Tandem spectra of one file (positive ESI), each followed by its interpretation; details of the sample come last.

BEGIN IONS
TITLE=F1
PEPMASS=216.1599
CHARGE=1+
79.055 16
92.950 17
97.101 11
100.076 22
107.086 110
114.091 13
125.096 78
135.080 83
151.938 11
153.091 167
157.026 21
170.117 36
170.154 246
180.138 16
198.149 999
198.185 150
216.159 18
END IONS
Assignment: Ion C11H22NO3+, likely [M+H]+ of C11H21NO3; structure open. (p = 0.79). Eluted at 509 s.
Possible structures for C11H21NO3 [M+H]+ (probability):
- CN(C)C(=O)CCCCCCCC(=O)O (in silico), p=19%
- none of these, p=81%
Peak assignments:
- 216.159 = C11H22NO3+ (precursor)
- 198.149 = C11H20NO2+
- 170.154 = C10H20NO+
- 153.091 = C9H13O2+
- 135.080 = C9H11O+
- 125.096 = C8H13O+
- 107.086 = C8H11+

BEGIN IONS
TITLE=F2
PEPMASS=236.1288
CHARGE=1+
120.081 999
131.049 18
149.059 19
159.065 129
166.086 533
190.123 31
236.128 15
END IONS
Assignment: Phe-C4:0, C13H17NO3, [M+H]+, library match (level 2). SMILES CCCC(=O)NC(Cc1ccccc1)C(=O)O. Eluted at 537 s.
Peak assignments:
- 236.128 = C13H18NO3+ (precursor)
- 190.123 = C12H16NO+
- 166.086 = C9H12NO2+ from *NC(Cc1ccccc1)C(=O)O
- 149.059 = C9H9O2+ from *C(Cc1ccccc1)C(=O)O
- 131.049 = C9H7O+
- 120.081 = C8H10N+ phenylalanine immonium

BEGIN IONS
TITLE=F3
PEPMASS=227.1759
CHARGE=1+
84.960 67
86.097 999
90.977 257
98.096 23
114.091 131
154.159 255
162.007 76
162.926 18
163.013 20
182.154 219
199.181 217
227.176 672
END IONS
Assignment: Ion C12H23N2O2+, likely [M+H]+ of C12H22N2O2; structure open. Likely class: Carboxylic acids and derivatives. (p = 0.96). Eluted at 509 s.
Possible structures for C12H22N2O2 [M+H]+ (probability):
- Cyclo(L-leucyl-leucyl), CC(C)CC1NC(=O)C(CC(C)C)NC1=O, p=51%
- Cyclo-(Leu-Ile), CCC(C)C1N=C(O)C(CC(C)C)N=C1O, p=4%
- none of these, p=45%
Peak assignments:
- 227.176 = C12H23N2O2+ (precursor)
- 199.181 = C11H23N2O+
- 182.154 = C11H20NO+
- 154.159 = C10H20N+
- 114.091 = C6H12NO+
- 86.097 = C5H12N+

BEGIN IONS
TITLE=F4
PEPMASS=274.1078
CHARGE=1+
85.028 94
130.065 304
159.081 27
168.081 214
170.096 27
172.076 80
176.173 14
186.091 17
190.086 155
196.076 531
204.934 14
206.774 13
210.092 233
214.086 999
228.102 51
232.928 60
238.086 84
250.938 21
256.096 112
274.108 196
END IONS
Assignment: Ion C15H16NO4+, likely [M+H]+ of C15H15NO4; structure open. Likely class: Indoles and derivatives. (p = 0.89). Eluted at 628 s.
Peak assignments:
- 274.108 = C15H16NO4+ (precursor)
- 238.086 = C15H12NO2+
- 228.102 = C14H14NO2+
- 214.086 = C13H12NO2+
- 210.092 = C14H12NO+
- 196.076 = C13H10NO+
- 190.086 = C11H12NO2+
- 172.076 = C11H10NO+
- 168.081 = C12H10N+
- 130.065 = C9H8N+
- 85.028 = C4H5O2+

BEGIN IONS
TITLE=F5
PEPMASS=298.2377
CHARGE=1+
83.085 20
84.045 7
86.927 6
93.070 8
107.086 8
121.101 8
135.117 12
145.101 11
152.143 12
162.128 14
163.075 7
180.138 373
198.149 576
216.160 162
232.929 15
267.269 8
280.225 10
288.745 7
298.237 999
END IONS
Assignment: Ion formula C17H32NO3+; adduct and structure open. (p = 0.99). Eluted at 550 s.
Peak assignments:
- 298.237 = C17H32NO3+ (precursor)
- 216.160 = C11H22NO3+
- 198.149 = C11H20NO2+
- 180.138 = C11H18NO+

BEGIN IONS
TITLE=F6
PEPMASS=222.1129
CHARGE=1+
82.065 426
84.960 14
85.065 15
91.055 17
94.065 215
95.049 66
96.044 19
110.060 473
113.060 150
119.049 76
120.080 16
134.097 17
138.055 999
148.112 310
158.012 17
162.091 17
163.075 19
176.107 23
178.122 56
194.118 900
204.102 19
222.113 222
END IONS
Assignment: Ion C12H16NO3+, likely [M+H]+ of C12H15NO3; structure open. (p = 0.80). Eluted at 536 s.
Possible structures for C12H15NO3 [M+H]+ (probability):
- CCC(C)C1C(=O)OCc2ccc(C=O)n21, p=29%
- Cc1ccc(C=O)n1C1C(=O)OC(C)C1C (in silico), p=3%
- none of these, p=68%
Peak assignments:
- 222.113 = C12H16NO3+ (precursor)
- 194.118 = C11H16NO2+
- 178.122 = C11H16NO+
- 148.112 = C10H14N+
- 138.055 = C7H8NO2+
- 119.049 = C8H7O+
- 113.060 = C6H9O2+
- 110.060 = C6H8NO+
- 95.049 = C6H7O+
- 94.065 = C6H8N+
- 82.065 = C5H8N+

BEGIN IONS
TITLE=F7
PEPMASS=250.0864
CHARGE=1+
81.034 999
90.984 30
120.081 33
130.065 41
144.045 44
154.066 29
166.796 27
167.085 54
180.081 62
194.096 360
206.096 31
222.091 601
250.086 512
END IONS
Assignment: Ion formula C16H12NO2+; adduct and structure open. (p = 1.00). Eluted at 618 s.
Peak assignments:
- 250.086 = C16H12NO2+ (precursor)
- 222.091 = C15H12NO+
- 194.096 = C14H12N+
- 180.081 = C13H10N+
- 167.085 = C13H11+
- 144.045 = C9H6NO+
- 130.065 = C9H8N+
- 81.034 = C5H5O+

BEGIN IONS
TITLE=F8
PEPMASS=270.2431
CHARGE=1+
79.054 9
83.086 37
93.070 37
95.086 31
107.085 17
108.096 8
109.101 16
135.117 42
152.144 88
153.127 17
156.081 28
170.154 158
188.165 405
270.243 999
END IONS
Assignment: Ion C16H32NO2+, likely [M+H]+ of C16H31NO2; structure open. (p = 0.93). Eluted at 495 s.
Peak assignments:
- 270.243 = C16H32NO2+ (precursor)
- 188.165 = C10H22NO2+
- 170.154 = C10H20NO+
- 153.127 = C10H17O+
- 152.144 = C10H18N+
- 135.117 = C10H15+
- 109.101 = C8H13+
- 107.085 = C8H11+
- 95.086 = C7H11+
- 93.070 = C7H9+
- 83.086 = C6H11+

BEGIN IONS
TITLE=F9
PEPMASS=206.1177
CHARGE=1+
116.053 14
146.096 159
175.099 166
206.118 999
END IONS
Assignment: Ion formula C12H16NO2+; adduct and structure open. (p = 0.95). Eluted at 625 s.
Peak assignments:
- 206.118 = C12H16NO2+ (precursor)
- 175.099 = C11H13NO+•
- 146.096 = C10H12N+

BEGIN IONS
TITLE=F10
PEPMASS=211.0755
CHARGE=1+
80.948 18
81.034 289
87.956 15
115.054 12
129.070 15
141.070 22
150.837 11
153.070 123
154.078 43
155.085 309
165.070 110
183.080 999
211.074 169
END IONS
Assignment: Ion formula C14H11O2+; adduct and structure open. (p = 1.00). Eluted at 606 s.
Peak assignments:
- 211.074 = C14H11O2+ (precursor)
- 183.080 = C13H11O+
- 165.070 = C13H9+
- 155.085 = C12H11+
- 153.070 = C12H9+
- 81.034 = C5H5O+

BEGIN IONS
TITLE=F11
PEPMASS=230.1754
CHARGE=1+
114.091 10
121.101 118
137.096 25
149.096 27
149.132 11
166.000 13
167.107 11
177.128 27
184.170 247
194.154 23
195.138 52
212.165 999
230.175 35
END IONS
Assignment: Ion C12H24NO3+, likely [M+H]+ of C12H23NO3; structure open. Likely class: Fatty Acyls. (p = 0.98). Eluted at 581 s.
Possible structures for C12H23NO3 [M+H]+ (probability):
- 10-(dimethylamino)-10-oxodecanoic acid, CN(C)C(=O)CCCCCCCCC(=O)O (in silico), p=20%
- none of these, p=80%
Peak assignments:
- 230.175 = C12H24NO3+ (precursor)
- 212.165 = C12H22NO2+
- 195.138 = C12H19O2+
- 184.170 = C11H22NO+
- 121.101 = C9H13+

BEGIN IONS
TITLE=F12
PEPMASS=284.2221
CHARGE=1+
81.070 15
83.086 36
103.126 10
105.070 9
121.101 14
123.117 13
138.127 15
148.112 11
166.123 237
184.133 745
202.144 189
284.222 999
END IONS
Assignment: Ion C16H30NO3+, likely [M+H]+ of C16H29NO3; structure open. (p = 0.71). Eluted at 491 s.
Peak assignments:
- 284.222 = C16H30NO3+ (precursor)
- 202.144 = C10H20NO3+
- 184.133 = C10H18NO2+
- 166.123 = C10H16NO+
- 83.086 = C6H11+

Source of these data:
Instrument: Q-Exactive
Preparation in this study: Extracts from PDA agar plates; untargeted LC-MS/MS on a Q-Exactive.
Sample: run type: medium control; medium: PDA agar
Dataset: Fusarium - Serratia Interaction
